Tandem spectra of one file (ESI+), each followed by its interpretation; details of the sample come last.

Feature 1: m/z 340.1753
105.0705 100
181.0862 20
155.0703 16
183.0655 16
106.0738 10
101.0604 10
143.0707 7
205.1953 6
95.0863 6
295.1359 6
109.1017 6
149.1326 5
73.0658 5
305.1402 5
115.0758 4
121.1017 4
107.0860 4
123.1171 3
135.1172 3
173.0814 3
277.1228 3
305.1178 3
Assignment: Ion C17H26NO6+, likely [M+NH4]+ of C17H22O6; structure open. Confidence 0.94. Retention time: 9.8 min.
Peak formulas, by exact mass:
  305.1402 C17H21O5+ (H2O + NH3 lost)
  205.1953 C15H25+ (C2HNO6 lost)
  183.0655 C9H11O4+ (C8H15NO2 lost)
  181.0862 C10H13O3+ (C7H13NO3 lost)
  155.0703 C8H11O3+ (C9H15NO3 lost)
  149.1326 C11H17+ (C6H9NO6 lost)
  121.1017 C9H13+
  115.0758 C6H11O2+
  109.1017 C8H13+
  105.0705 C8H9+
  101.0604 C5H9O2+
  95.0863 C7H11+
  73.0658 C4H9O+

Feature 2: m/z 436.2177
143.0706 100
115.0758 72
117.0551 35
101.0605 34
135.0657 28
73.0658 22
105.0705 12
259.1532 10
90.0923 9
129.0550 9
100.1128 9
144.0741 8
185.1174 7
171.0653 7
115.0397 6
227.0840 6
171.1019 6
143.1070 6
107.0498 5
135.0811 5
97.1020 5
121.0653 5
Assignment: Ion C19H34NO10+, likely [M+NH4]+ of C19H30O10; structure open. Confidence 0.92. Retention time: 9.7 min.
Peak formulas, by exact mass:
  185.1174 C10H17O3+
  171.1019 C9H15O3+
  171.0653 C8H11O4+
  143.1070 C8H15O2+
  135.0811 C9H11O+
  135.0657 C5H11O4+
  129.0550 C6H9O3+
  121.0653 C8H9O+
  117.0551 C5H9O3+
  115.0758 C6H11O2+
  115.0397 C5H7O3+
  107.0498 C7H7O+
  105.0705 C8H9+
  101.0605 C5H9O2+
  97.1020 C7H13+
  73.0658 C4H9O+

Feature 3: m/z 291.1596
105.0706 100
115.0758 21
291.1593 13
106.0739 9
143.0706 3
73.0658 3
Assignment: Composition C17H23O4+; not identified further. Confidence 0.98. Retention time: 9.9 min.
Peak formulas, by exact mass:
  291.1593 C17H23O4+ precursor
  115.0758 C6H11O2+ (C11H12O2 lost)
  105.0706 C8H9+ (C9H14O4 lost)

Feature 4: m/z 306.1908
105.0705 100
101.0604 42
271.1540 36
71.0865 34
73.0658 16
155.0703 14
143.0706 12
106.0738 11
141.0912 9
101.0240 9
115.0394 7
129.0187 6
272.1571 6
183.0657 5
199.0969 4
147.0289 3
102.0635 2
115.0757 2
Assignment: Ion C14H28NO6+, likely [M+NH4]+ of C14H24O6; structure open. Confidence 0.99. Retention time: 9.8 min.
Peak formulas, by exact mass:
  271.1540 C14H23O5+ (H2O + NH3 lost)
  155.0703 C8H11O3+ (C6H17NO3 lost)
  141.0912 C8H13O2+ (C6H15NO4 lost)
  129.0187 C5H5O4+ (C9H23NO2 lost)
  115.0394 C5H7O3+ (C9H21NO3 lost)
  105.0705 C8H9+
  101.0604 C5H9O2+
  101.0240 C4H5O3+
  73.0658 C4H9O+
  71.0865 C5H11+

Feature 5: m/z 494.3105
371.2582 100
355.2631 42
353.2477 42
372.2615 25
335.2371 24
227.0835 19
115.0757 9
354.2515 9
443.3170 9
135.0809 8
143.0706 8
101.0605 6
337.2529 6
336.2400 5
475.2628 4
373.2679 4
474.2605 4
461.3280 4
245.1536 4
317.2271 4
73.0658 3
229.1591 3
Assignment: No annotation. Retention time: 9.6 min.

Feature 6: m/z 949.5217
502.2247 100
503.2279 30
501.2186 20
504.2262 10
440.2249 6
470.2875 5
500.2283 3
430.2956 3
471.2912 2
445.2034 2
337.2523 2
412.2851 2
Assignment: Unknown. Retention time: 9.6 min.

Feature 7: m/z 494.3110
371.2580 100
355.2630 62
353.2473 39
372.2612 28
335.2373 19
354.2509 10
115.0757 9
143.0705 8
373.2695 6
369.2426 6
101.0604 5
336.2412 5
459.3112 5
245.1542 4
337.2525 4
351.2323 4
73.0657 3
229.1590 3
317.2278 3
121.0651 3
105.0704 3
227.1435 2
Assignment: Not annotated. Retention time: 9.8 min.

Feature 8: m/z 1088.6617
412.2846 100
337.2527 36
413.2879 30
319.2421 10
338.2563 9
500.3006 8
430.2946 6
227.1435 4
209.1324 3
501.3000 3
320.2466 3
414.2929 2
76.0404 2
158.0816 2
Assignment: No annotation. Retention time: 9.8 min.

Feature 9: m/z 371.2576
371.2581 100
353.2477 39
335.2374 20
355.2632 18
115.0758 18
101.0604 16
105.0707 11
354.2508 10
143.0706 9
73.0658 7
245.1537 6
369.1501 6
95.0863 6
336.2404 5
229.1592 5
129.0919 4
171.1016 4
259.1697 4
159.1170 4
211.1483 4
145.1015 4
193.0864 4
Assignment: Composition C24H35O3+; not identified further. Confidence 1.00. Retention time: 9.7 min.
Peak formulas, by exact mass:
  371.2581 C24H35O3+ precursor
  353.2477 C24H33O2+ (H2O lost)
  335.2374 C24H31O+ (2 H2O lost)
  259.1697 C17H23O2+ (C7H12O lost)
  245.1537 C16H21O2+ (C8H14O lost)
  229.1592 C16H21O+ (C8H14O2 lost)
  211.1483 C16H19+ (C8H16O3 lost)
  193.0864 C11H13O3+ (C13H22 lost)
  171.1016 C9H15O3+
  159.1170 C12H15+
  145.1015 C11H13+
  129.0919 C7H13O2+
  115.0758 C6H11O2+
  105.0707 C8H9+
  101.0604 C5H9O2+
  95.0863 C7H11+
  73.0658 C4H9O+

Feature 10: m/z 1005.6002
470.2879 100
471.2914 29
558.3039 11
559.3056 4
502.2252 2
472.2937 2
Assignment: Unassigned. Retention time: 9.6 min.

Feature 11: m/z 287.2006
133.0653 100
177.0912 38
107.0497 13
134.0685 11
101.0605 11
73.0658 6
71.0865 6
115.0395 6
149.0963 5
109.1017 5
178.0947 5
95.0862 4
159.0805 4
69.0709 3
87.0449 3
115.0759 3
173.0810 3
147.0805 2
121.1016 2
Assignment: Composition C19H27O2+; not identified further. Confidence 1.00. Retention time: 10.0 min.
Peak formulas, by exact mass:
  177.0912 C11H13O2+ (C8H14 lost)
  149.0963 C10H13O+ (C9H14O lost)
  133.0653 C9H9O+ (C10H18O lost)
  109.1017 C8H13+ (C11H14O2 lost)
  107.0497 C7H7O+ (C12H20O lost)
  101.0605 C5H9O2+ (C14H18 lost)
  73.0658 C4H9O+
  71.0865 C5H11+

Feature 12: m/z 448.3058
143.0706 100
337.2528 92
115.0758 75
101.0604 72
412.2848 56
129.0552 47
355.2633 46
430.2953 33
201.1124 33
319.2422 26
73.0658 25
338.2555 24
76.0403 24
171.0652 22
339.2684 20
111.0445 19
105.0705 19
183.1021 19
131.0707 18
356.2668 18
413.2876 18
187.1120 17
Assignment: Composition C26H42NO5+; not identified further. Class: Steroids and steroid derivatives. Confidence 1.00. Retention time: 10.0 min.
Peak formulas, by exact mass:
  430.2953 C26H40NO4+ (H2O lost)
  412.2848 C26H38NO3+ (2 H2O lost)
  355.2633 C24H35O2+ (C2H7NO3 lost)
  339.2684 C24H35O+ (C2H7NO4 lost)
  337.2528 C24H33O+ (C2H9NO4 lost)
  319.2422 C24H31+ (C2H11NO5 lost)
  201.1124 C10H17O4+
  187.1120 C13H15O+
  183.1021 C10H15O3+
  171.0652 C8H11O4+
  131.0707 C6H11O3+
  129.0552 C6H9O3+
  115.0758 C6H11O2+
  111.0445 C6H7O2+
  105.0705 C8H9+
  101.0604 C5H9O2+
  76.0403 C2H6NO2+
  73.0658 C4H9O+

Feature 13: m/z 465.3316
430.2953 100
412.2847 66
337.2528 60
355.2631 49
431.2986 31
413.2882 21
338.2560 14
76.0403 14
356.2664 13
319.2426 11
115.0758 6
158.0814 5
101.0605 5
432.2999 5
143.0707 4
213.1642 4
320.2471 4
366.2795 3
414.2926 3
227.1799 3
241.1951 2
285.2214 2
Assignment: Ion C26H45N2O5+, likely [M+NH4]+ of C26H41NO5; structure open. Confidence 0.99. Retention time: 9.6 min.
Peak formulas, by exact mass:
  430.2953 C26H40NO4+ (H2O + NH3 lost)
  412.2847 C26H38NO3+ (2 H2O + NH3 lost)
  355.2631 C24H35O2+ (C2H10N2O3 lost)
  337.2528 C24H33O+ (C2H12N2O4 lost)
  319.2426 C24H31+ (C2H14N2O5 lost)
  213.1642 C16H21+
  158.0814 C7H12NO3+
  115.0758 C6H11O2+
  101.0605 C5H9O2+
  76.0403 C2H6NO2+
Chance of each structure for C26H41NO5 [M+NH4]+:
  CC(CCC(=O)NCC(=O)O)C1CCC2C3CCC4CC(=O)CCC4(C)C3CC(O)C12C (in silico) 0.12
  not listed 0.88

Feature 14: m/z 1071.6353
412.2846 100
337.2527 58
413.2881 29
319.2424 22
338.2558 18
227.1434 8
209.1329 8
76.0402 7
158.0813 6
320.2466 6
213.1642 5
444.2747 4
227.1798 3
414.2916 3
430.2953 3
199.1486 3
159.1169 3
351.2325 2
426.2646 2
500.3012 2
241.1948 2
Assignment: No annotation. Retention time: 9.7 min.

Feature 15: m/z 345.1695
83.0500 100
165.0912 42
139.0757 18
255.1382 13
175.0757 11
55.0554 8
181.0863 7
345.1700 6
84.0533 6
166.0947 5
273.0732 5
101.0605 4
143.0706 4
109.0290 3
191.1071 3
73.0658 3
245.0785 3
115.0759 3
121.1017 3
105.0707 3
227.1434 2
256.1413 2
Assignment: Composition C20H25O5+; not identified further. Confidence 1.00. Retention time: 9.8 min.
Peak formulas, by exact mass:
  345.1700 C20H25O5+ precursor
  255.1382 C17H19O2+ (C3H6O3 lost)
  181.0863 C10H13O3+ (C10H12O2 lost)
  175.0757 C11H11O2+ (C9H14O3 lost)
  165.0912 C10H13O2+ (C10H12O3 lost)
  139.0757 C8H11O2+
  101.0605 C5H9O2+
  83.0500 C5H7O+
  55.0554 C4H7+

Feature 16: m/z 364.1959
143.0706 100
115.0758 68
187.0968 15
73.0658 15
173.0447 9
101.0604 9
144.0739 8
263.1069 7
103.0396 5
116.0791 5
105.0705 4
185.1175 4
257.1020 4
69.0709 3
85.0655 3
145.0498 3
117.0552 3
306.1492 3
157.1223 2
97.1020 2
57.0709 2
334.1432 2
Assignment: Ion C16H30NO8+, likely [M+NH4]+ of C16H26O8; structure open. Confidence 0.96. Retention time: 9.6 min.
Peak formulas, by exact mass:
  187.0968 C9H15O4+ (C7H15NO4 lost)
  173.0447 C7H9O5+ (C9H21NO3 lost)
  115.0758 C6H11O2+
  105.0705 C8H9+
  103.0396 C4H7O3+
  101.0604 C5H9O2+
  73.0658 C4H9O+

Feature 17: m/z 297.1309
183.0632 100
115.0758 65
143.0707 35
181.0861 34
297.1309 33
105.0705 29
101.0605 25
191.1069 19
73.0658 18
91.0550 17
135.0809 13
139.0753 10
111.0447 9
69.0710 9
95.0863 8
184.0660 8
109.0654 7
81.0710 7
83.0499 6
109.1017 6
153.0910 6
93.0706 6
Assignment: Ion C13H22NaO6+, likely [M+Na]+ of C13H22O6; structure open. Confidence 0.96. Retention time: 9.7 min.
Peak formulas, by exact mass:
  297.1309 C13H22NaO6+ precursor
  191.1069 C12H15O2+ (CH7NaO4 lost)
  183.0632 C7H12NaO4+ (C6H10O2 lost)
  181.0861 C10H13O3+ (C3H9NaO3 lost)
  153.0910 C9H13O2+ (C4H9NaO4 lost)
  139.0753 C8H11O2+ (C5H11NaO4 lost)
  135.0809 C9H11O+ (C4H11NaO5 lost)
  115.0758 C6H11O2+ (C7H11NaO4 lost)
  111.0447 C6H7O2+ (C7H15NaO4 lost)
  109.1017 C8H13+ (C5H9NaO6 lost)
  109.0654 C7H9O+ (C6H13NaO5 lost)
  105.0705 C8H9+ (C5H13NaO6 lost)
  101.0605 C5H9O2+ (C8H13NaO4 lost)
  95.0863 C7H11+
  93.0706 C7H9+
  91.0550 C7H7+
  83.0499 C5H7O+
  81.0710 C6H9+
  73.0658 C4H9O+
  69.0710 C5H9+

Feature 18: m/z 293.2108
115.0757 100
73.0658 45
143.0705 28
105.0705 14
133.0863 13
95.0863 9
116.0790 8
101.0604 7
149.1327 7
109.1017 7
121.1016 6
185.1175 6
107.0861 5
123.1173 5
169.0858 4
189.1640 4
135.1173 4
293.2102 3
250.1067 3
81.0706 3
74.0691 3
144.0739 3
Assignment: Ion formula probably C18H29O3+. Confidence 0.79. Retention time: 9.8 min.
Peak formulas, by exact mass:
  293.2102 C18H29O3+ precursor
  189.1640 C14H21+ (C4H8O3 lost)
  185.1175 C10H17O3+ (C8H12 lost)
  169.0858 C9H13O3+ (C9H16 lost)
  149.1327 C11H17+ (C7H12O3 lost)
  123.1173 C9H15+ (C9H14O3 lost)
  121.1016 C9H13+ (C9H16O3 lost)
  115.0757 C6H11O2+ (C12H18O lost)
  109.1017 C8H13+ (C10H16O3 lost)
  107.0861 C8H11+ (C10H18O3 lost)
  105.0705 C8H9+ (C10H20O3 lost)
  101.0604 C5H9O2+ (C13H20O lost)
  95.0863 C7H11+ (C11H18O3 lost)
  73.0658 C4H9O+

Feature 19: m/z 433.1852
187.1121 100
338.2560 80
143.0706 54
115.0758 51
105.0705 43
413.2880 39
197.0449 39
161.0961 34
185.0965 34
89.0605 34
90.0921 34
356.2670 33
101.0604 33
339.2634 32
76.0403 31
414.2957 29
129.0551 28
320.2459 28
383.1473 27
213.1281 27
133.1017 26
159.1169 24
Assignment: Ion C23H29O8+, likely [M+H]+ of C23H28O8; structure open. Confidence 0.95. Retention time: 9.8 min.
Peak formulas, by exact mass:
  213.1281 C15H17O+
  197.0449 C9H9O5+
  187.1121 C13H15O+
  185.0965 C13H13O+
  161.0961 C11H13O+
  159.1169 C12H15+
  133.1017 C10H13+
  129.0551 C6H9O3+
  115.0758 C6H11O2+
  105.0705 C8H9+
  101.0604 C5H9O2+
  89.0605 C4H9O2+

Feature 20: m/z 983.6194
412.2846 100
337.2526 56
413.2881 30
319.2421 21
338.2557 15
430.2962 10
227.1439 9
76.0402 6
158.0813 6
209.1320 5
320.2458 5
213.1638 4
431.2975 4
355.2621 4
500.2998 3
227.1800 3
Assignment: Unassigned. Retention time: 9.8 min.

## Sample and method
Source: Fusarium fujikuroi
MS platform: Q Exactive
Study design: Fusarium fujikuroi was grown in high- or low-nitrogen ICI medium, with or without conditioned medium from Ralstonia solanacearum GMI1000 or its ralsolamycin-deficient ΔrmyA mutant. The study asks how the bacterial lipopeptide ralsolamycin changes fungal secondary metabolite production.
This injection: material: culture extract; treatment: conditioned medium of R. solanacearum ΔrmyA mutant (no ralsolamycin); medium: high-nitrogen ICI medium (60 mM NH4NO3)
Dataset: Fusarium
